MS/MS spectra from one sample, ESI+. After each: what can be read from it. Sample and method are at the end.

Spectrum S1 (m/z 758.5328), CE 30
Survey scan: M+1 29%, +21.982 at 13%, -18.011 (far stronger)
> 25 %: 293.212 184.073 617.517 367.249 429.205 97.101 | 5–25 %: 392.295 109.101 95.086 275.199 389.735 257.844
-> Composition C41H77NO9P+; not identified further. Likely class: Glycerophospholipids. Estimated probability 0.96. tR 444 s.
Annotated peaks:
- 95.086: C7H11+
- 97.101: C7H13+
- 109.101: C8H13+
- 184.073: C5H15NO4P+
- 293.212: C18H29O3+
- 367.249: C24H33NO2+•
- 392.295: C27H38NO+

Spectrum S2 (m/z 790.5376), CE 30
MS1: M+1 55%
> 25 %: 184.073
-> Tentative composition C45H77NO8P+. tR 447 s.
Annotated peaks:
- 184.073: C5H15NO4P+

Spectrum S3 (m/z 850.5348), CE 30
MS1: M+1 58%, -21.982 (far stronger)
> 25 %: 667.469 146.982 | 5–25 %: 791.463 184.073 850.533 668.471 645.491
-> Likely formula C48H78NO8P ([M+Na]+, ion C48H78NNaO8P+). Likely class: Glycerophospholipids. Estimated probability 0.97. tR 444 s.
Annotated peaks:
- 146.982: C2H5NaO4P+
- 791.463: C45H69NaO8P+ loss of C3H9N
- 850.533: C48H78NNaO8P+ (precursor)

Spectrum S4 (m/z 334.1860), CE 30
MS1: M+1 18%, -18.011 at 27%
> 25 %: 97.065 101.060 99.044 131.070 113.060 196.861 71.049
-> Composition C15H28NO7+; not identified further. Estimated probability 0.97. tR 447 s.
Annotated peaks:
- 71.049: C4H7O+
- 97.065: C6H9O+
- 99.044: C5H7O2+
- 101.060: C5H9O2+
- 113.060: C6H9O2+
- 131.070: C6H11O3+

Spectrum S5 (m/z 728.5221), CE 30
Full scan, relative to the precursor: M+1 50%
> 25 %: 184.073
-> Lipid PC 32:3 (C40H74NO8P, [M+H]+); chains and positions are not fixed. Estimated probability 0.97. tR 450 s.
Annotated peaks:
- 184.073: C5H15NO4P+

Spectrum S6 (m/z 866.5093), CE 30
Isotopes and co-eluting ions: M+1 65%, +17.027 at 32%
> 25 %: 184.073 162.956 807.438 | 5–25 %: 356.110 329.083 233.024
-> Lipid PC 40:9 (C48H78NO8P, [M+K]+); chains and positions are not fixed. This ion alone may not settle the call. Estimated probability 0.92. tR 442 s.
Annotated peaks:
- 162.956: C2H5KO4P+

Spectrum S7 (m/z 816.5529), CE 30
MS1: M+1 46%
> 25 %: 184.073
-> Tentative composition C47H79NO8P+. tR 451 s.
Annotated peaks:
- 184.073: C5H15NO4P+

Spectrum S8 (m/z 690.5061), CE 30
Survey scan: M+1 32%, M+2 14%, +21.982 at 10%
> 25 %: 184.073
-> [M+H]+ of PC 29:1, C37H72NO8P (rule-based lipid annotation). Sum composition; the individual chains are not resolved. tR 444 s.
Annotated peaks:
- 184.073: C5H15NO4P+

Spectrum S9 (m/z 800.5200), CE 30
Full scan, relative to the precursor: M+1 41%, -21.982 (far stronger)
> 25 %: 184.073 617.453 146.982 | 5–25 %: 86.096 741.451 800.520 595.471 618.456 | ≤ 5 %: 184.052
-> Composition C44H76NNaO8P+; not identified further. Likely class: Glycerophospholipids. Estimated probability 0.98. tR 447 s.
Annotated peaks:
- 86.096: C5H12N+
- 146.982: C2H5NaO4P+
- 595.471: C39H63O4+
- 800.520: C44H76NNaO8P+ (precursor)

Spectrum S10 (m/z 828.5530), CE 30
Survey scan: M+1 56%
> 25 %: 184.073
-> Likely formula C48H78NO8P ([M+H]+, ion C48H79NO8P+). Likely class: Glycerophospholipids. Estimated probability 0.99. tR 450 s.
Annotated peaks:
- 184.073: C5H15NO4P+

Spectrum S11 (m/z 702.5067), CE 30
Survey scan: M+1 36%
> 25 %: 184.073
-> Level 3: PC 30:2 | C38H72NO8P | [M+H]+. Only the total of carbons and double bonds is known. tR 451 s.
Annotated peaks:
- 184.073: C5H15NO4P+

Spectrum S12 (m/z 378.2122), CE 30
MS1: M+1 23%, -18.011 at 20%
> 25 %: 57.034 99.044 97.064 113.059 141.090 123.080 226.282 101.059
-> Likely formula C17H28O8 ([M+NH4]+, ion C17H32NO8+). Estimated probability 0.90. tR 448 s.
Annotated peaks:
- 57.034: C3H5O+
- 97.064: C6H9O+
- 99.044: C5H7O2+
- 101.059: C5H9O2+
- 113.059: C6H9O2+
- 123.080: C8H11O+
- 141.090: C8H13O2+
Chance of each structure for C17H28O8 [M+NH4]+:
- C(OCC(COCC1CO1)(COCC1CO1)COCC1CO1)C1CO1 0.29
- CCC(=O)OCC(COC(=O)CC)(COC(=O)CC)COC(=O)CC 0.05
- not listed 0.66

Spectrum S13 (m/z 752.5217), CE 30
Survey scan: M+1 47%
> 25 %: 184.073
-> Lipid PC 34:5 (C42H74NO8P, [M+H]+); chains and positions are not fixed. Estimated probability 0.99. tR 450 s.
Annotated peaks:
- 184.073: C5H15NO4P+

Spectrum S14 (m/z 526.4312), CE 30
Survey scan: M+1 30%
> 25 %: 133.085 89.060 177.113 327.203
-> Likely formula C27H56O8 ([M+NH4]+, ion C27H60NO8+). Likely class: Organooxygen compounds. Estimated probability 0.99. tR 451 s.
Chance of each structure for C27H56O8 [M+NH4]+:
- CCCCCCCCCCCCCOCCOCCOCCOCCOCCOCCOCCO 0.19
- CCCCCCCCCCCC(C)OCCOCCOCCOCCOCCOCCOCCO (in silico) 0.10
- not listed 0.71

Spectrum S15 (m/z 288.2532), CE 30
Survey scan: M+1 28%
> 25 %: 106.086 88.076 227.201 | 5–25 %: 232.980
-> [M+H]+ of C16H33NO3: Lauryl diethanolamide, CCCCCCCCCCCC(=O)N(CCO)CCO, or an isomer much like it. Likely class: Fatty Acyls. Estimated probability 0.99. tR 445 s.
Annotated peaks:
- 88.076: C4H10NO+
- 106.086: C4H12NO2+
- 227.201: C14H27O2+ loss of C2H7NO
Chance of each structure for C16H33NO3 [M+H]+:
- Lauryl diethanolamide, CCCCCCCCCCCC(=O)N(CCO)CCO 0.16
- not listed 0.84

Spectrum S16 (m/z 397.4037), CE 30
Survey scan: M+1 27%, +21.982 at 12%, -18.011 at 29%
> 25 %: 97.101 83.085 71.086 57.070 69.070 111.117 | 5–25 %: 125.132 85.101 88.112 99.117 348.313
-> Composition C26H53O2+; not identified further. Estimated probability 1.00. tR 444 s.
Annotated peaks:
- 57.070: C4H9+
- 69.070: C5H9+
- 71.086: C5H11+
- 83.085: C6H11+
- 85.101: C6H13+
- 97.101: C7H13+
- 99.117: C7H15+
- 111.117: C8H15+
- 125.132: C9H17+

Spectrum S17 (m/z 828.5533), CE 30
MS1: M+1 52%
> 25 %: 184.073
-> Likely formula C48H78NO8P ([M+H]+, ion C48H79NO8P+). Likely class: Glycerophospholipids. Estimated probability 0.99. tR 444 s.
Annotated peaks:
- 184.073: C5H15NO4P+

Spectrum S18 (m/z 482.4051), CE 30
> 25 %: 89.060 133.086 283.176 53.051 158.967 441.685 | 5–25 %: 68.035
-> Likely formula C25H52O7 ([M+NH4]+, ion C25H56NO7+). Likely class: Organooxygen compounds. Estimated probability 0.94. tR 448 s.
Chance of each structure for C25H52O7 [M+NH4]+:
- CCCCCCCCCCCCCOCCOCCOCCOCCOCCOCCO 0.30
- CCCCCCCCCCCC(C)OCCOCCOCCOCCOCCOCCO (in silico) 0.04
- CC(C)CCCCCCCCCCOCCOCCOCCOCCOCCOCCO 0.03
- not listed 0.63

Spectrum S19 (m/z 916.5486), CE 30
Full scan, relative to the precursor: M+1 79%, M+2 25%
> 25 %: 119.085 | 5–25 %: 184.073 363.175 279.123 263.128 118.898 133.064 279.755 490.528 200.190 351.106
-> Not annotated. tR 449 s.

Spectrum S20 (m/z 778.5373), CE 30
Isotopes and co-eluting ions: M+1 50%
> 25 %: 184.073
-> Likely formula C44H76NO8P ([M+H]+, ion C44H77NO8P+). Likely class: Glycerophospholipids. Estimated probability 0.97. tR 442 s.
Annotated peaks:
- 184.073: C5H15NO4P+

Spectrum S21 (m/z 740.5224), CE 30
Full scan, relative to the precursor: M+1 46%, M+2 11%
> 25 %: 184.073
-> Tentative composition C41H75NO8P+. tR 448 s.
Annotated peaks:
- 184.073: C5H15NO4P+

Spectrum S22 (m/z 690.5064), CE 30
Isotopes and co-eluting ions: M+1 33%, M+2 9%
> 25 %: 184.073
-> [M+H]+ of PC 29:1, C37H72NO8P (rule-based lipid annotation). Only the total of carbons and double bonds is known. tR 450 s.
Annotated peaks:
- 184.073: C5H15NO4P+

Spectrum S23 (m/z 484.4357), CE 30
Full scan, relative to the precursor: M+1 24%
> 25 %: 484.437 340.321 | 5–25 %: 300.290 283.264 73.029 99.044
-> Composition C29H58NO4+; not identified further. Likely class: Fatty Acyls. Estimated probability 0.92. tR 444 s.
Annotated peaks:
- 73.029: C3H5O2+
- 99.044: C5H7O2+
- 340.321: C21H42NO2+
- 484.437: C29H58NO4+ (precursor)

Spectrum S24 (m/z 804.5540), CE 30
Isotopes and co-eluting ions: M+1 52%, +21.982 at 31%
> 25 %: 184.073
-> Lipid PC 38:7 (C46H78NO8P, [M+H]+); chains and positions are not fixed. Estimated probability 1.00. tR 448 s.
Annotated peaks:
- 184.073: C5H15NO4P+

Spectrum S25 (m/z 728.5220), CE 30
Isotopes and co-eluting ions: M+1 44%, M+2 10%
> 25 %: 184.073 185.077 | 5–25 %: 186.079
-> phosphatidylcholine; PC 32:3; C40H74NO8P; [M+H]+. Only the total of carbons and double bonds is known. tR 444 s.
Annotated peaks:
- 184.073: C5H15NO4P+

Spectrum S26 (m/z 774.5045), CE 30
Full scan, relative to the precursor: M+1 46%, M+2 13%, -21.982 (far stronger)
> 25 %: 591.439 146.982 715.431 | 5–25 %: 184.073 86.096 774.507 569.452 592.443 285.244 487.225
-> Likely formula C42H74NO8P ([M+Na]+, ion C42H74NNaO8P+). Likely class: Glycerophospholipids. Estimated probability 0.96. tR 443 s.
Annotated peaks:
- 86.096: C5H12N+
- 146.982: C2H5NaO4P+
- 715.431: C39H65NaO8P+ loss of C3H9N
- 774.507: C42H74NNaO8P+ (precursor)

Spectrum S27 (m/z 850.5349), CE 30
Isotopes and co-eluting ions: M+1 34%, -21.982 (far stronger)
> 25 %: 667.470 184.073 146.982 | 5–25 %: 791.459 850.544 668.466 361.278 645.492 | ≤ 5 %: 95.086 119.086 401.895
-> Likely formula C48H78NO8P ([M+Na]+, ion C48H78NNaO8P+). Likely class: Glycerophospholipids. Estimated probability 0.96. tR 450 s.
Annotated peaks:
- 95.086: C7H11+
- 119.086: C9H11+
- 146.982: C2H5NaO4P+
- 791.459: C45H69NaO8P+ loss of C3H9N
- 850.544: C48H78NNaO8P+ (precursor)

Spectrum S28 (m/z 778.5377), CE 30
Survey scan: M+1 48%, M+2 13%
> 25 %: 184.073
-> Likely formula C44H76NO8P ([M+H]+, ion C44H77NO8P+). Likely class: Glycerophospholipids. Estimated probability 0.97. tR 448 s.
Annotated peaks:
- 184.073: C5H15NO4P+

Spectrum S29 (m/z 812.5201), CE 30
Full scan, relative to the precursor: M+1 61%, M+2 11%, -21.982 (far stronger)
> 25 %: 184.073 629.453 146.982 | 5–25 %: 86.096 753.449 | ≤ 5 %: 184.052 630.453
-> Composition C45H76NNaO8P+; not identified further. Likely class: Glycerophospholipids. Estimated probability 0.98. tR 447 s.
Annotated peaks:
- 86.096: C5H12N+
- 146.982: C2H5NaO4P+

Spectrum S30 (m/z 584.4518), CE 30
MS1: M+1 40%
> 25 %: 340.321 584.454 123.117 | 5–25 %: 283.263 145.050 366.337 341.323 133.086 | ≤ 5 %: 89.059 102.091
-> Composition C33H62NO7+; not identified further. Likely class: Fatty Acyls. Estimated probability 0.99. tR 444 s.
Annotated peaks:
- 102.091: C5H12NO+
- 123.117: C9H15+
- 145.050: C6H9O4+
- 283.263: C18H35O2+
- 340.321: C21H42NO2+
- 366.337: C23H44NO2+
- 584.454: C33H62NO7+ (precursor)

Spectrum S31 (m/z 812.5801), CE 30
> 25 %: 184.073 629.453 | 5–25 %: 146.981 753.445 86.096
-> Tentative composition C45H83NO9P+. tR 446 s.
Annotated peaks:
- 86.096: C5H12N+
- 184.073: C5H15NO4P+
- 629.453: C35H66O7P+

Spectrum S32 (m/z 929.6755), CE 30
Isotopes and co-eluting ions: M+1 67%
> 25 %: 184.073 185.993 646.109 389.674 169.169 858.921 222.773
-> Unassigned. tR 441 s.

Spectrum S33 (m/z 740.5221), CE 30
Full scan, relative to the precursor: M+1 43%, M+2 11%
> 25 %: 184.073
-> Tentative composition C41H75NO8P+. tR 442 s.
Annotated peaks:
- 184.073: C5H15NO4P+

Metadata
Source: Caenorhabditis elegans
Acquired on: Thermo Orbitrap ID-X Tribrid
Method: positive mode lipidomics, C18
Material: whole worms (day 1 adults)
Genotype: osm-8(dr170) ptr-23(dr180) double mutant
Time: day 1 adult
Medium: NGM plates with OP50, 51 mM NaCl
Sample metadata: sample source: C.Elegans tissue
Title: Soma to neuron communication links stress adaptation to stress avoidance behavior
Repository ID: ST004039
